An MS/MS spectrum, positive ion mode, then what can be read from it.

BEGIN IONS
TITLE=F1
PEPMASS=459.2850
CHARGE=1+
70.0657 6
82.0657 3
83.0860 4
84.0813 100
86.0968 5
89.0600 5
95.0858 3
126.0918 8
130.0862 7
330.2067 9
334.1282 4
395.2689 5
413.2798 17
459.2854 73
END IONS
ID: C26H39N2O5+ fits the precursor and fragments; [M+H]+ of C26H38N2O5. Structure not assigned. Observed at 192 s.
Assigned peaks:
70.0657 C4H8N+
84.0813 C5H10N+
86.0968 C5H12N+
126.0918 C7H12NO+
130.0862 C6H12NO2+
330.2067 C20H28NO3+ (loss of C6H11NO2)
395.2689 C25H35N2O2+ (loss of CH2O2 + H2O)
413.2798 C25H37N2O3+ (loss of CH2O2)
459.2854 C26H39N2O5+ (precursor)

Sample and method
Organism or sample type: Homo sapiens
MS platform: Q Exactive
Study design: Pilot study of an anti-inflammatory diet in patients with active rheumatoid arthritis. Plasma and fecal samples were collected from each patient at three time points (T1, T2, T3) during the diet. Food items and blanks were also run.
Clinical group: rheumatoid arthritis
Material: feces
Method: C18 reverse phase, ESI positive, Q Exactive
Time: visit T1
Treatment: anti-inflammatory diet
Extract: methanol-water (1:1)
Project: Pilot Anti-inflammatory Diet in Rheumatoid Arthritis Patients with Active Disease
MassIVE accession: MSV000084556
